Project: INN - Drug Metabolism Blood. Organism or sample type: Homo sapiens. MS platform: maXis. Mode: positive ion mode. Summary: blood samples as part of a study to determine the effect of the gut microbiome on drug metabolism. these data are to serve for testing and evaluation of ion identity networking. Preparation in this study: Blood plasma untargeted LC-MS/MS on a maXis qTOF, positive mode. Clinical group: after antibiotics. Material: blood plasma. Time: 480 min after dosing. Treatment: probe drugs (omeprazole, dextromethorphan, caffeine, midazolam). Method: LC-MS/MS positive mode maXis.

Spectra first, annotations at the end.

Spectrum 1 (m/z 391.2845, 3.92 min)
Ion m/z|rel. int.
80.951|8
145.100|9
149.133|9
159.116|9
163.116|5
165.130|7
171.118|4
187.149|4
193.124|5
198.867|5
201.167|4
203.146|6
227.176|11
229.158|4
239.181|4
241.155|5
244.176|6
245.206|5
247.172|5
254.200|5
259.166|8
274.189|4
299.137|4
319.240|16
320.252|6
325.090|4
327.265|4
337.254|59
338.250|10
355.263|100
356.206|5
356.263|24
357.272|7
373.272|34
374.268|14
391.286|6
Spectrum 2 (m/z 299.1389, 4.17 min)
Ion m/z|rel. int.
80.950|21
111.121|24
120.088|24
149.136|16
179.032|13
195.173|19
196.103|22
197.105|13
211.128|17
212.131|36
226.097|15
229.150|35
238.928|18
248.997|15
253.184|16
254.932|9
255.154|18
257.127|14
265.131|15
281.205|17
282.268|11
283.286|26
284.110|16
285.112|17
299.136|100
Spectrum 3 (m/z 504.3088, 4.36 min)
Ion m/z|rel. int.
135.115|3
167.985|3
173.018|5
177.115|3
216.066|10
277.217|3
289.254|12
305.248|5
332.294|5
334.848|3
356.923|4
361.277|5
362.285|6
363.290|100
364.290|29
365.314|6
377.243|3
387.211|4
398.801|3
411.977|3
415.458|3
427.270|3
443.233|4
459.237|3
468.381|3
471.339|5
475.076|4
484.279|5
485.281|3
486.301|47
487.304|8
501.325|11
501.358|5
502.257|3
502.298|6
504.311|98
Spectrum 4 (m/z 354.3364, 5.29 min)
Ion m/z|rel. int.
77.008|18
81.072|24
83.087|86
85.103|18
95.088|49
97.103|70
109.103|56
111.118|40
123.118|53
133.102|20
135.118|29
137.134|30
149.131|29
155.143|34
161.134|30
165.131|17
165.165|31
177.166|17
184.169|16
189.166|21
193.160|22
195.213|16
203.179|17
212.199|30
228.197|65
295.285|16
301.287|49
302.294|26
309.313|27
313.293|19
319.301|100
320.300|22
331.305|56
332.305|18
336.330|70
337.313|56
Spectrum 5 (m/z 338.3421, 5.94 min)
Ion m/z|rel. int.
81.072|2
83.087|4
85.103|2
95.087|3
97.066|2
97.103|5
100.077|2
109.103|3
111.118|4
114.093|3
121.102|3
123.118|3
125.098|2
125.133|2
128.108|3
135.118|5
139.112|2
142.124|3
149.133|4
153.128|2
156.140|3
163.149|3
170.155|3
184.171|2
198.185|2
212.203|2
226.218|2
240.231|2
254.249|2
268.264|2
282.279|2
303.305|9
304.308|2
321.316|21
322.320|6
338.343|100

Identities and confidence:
1 (391.2845): C24H39O4+; most likely C24H38O4 as [M+H]+. No structure assigned. Class: Steroids and steroid derivatives. Estimated probability 0.75.
Fragment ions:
m/z 145.100 C11H13+
m/z 149.133 C11H17+
m/z 159.116 C12H15+
m/z 187.149 C14H19+
m/z 193.124 C12H17O2+ (loss of C12H22O2)
m/z 201.167 C15H21+ (loss of C9H18O4)
m/z 203.146 C14H19O+ (loss of C10H20O3)
m/z 229.158 C16H21O+ (loss of C8H18O3)
m/z 247.172 C16H23O2+ (loss of C8H16O2)
m/z 319.240 C24H31+ (loss of H8O4)
m/z 337.254 C24H33O+ (loss of 3 H2O)
m/z 355.263 C24H35O2+ (loss of 2 H2O)
m/z 373.272 C24H37O3+ (loss of H2O)
m/z 391.286 precursor
Ranked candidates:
3a,7k-chenodeoxy-cholic-acid, CC(CCC(=O)O)C1CCC2C3C(=O)CC4CC(O)CCC4(C)C3CCC12C as [M+H]+, p=0.04
cholic acid, CC(CCC(=O)O)C1CCC2C3C(O)CC4CC(O)CCC4(C)C3CC(O)C12C as [M+H-H2O]+, p=0.03
7alpha-hydroxy-3-oxo-5beta-cholan-24-oate, CC(CCC(=O)O)C1CCC2C3C(O)CC4CC(=O)CCC4(C)C3CCC12C as [M+H]+, p=0.03
not listed, p=0.90
2 (299.1389): No annotation.
3 (504.3088): Fragments are those of a lysophosphatidylethanolamine. Mass fits LPE 20:3, C25H46NO7P, as [M+H]+.
Fragment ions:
m/z 289.254 C20H33O+
m/z 305.248 C20H33O2+ (loss of C5H14NO5P)
m/z 332.294 C22H38NO+ (loss of C3H9O6P)
m/z 361.277 C23H37O3+ (loss of C2H10NO4P)
m/z 362.285 C19H41NO3P+ (loss of C6H6O4)
m/z 363.290 C23H39O3+ (loss of C2H8NO4P)
m/z 486.301 C25H45NO6P+ (loss of H2O)
m/z 504.311 precursor
4 (354.3364): Ion formula C22H44NO2+; adduct and structure open. Estimated probability 0.97.
Fragment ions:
m/z 81.072 C6H9+
m/z 83.087 C6H11+
m/z 85.103 C6H13+
m/z 97.103 C7H13+
m/z 109.103 C8H13+
m/z 111.118 C8H15+
m/z 123.118 C9H15+
m/z 133.102 C10H13+
m/z 135.118 C10H15+
m/z 137.134 C10H17+
m/z 149.131 C11H17+
m/z 155.143 C10H19O+ (loss of C12H25NO)
m/z 161.134 C12H17+ (loss of C10H27NO2)
m/z 165.165 C12H21+ (loss of C10H23NO2)
m/z 177.166 C13H21+ (loss of C9H23NO2)
m/z 184.169 C11H22NO+ (loss of C11H22O)
m/z 189.166 C14H21+ (loss of C8H23NO2)
m/z 193.160 C13H21O+ (loss of C9H23NO)
m/z 195.213 C14H27+ (loss of C8H17NO2)
m/z 212.199 C13H26NO+ (loss of C9H18O)
m/z 228.197 C13H26NO2+ (loss of C9H18)
m/z 301.287 C22H37+ (loss of 2 H2O + NH3)
m/z 309.313 C21H41O+ (loss of CH3NO)
m/z 319.301 C22H39O+ (loss of H2O + NH3)
m/z 336.330 C22H42NO+ (loss of H2O)
m/z 337.313 C22H41O2+ (loss of NH3)
5 (338.3421): Ion formula C22H44NO+; adduct and structure open. Class: Fatty Acyls. Estimated probability 1.00.
Fragment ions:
m/z 81.072 C6H9+
m/z 83.087 C6H11+
m/z 85.103 C6H13+
m/z 95.087 C7H11+
m/z 97.066 C6H9O+
m/z 97.103 C7H13+
m/z 100.077 C5H10NO+
m/z 109.103 C8H13+
m/z 111.118 C8H15+
m/z 114.093 C6H12NO+
m/z 121.102 C9H13+
m/z 123.118 C9H15+
m/z 125.098 C8H13O+
m/z 125.133 C9H17+
m/z 128.108 C7H14NO+
m/z 135.118 C10H15+
m/z 139.112 C9H15O+ (loss of C13H29N)
m/z 142.124 C8H16NO+ (loss of C14H28)
m/z 149.133 C11H17+ (loss of C11H27NO)
m/z 153.128 C10H17O+ (loss of C12H27N)
m/z 156.140 C9H18NO+ (loss of C13H26)
m/z 163.149 C12H19+ (loss of C10H25NO)
m/z 170.155 C10H20NO+ (loss of C12H24)
m/z 184.171 C11H22NO+ (loss of C11H22)
m/z 198.185 C12H24NO+ (loss of C10H20)
m/z 212.203 C13H26NO+ (loss of C9H18)
m/z 226.218 C14H28NO+ (loss of C8H16)
m/z 240.231 C15H30NO+ (loss of C7H14)
m/z 254.249 C16H32NO+ (loss of C6H12)
m/z 268.264 C17H34NO+ (loss of C5H10)
m/z 282.279 C18H36NO+ (loss of C4H8)
m/z 303.305 C22H39+ (loss of H2O + NH3)
m/z 321.316 C22H41O+ (loss of NH3)
m/z 338.343 precursor
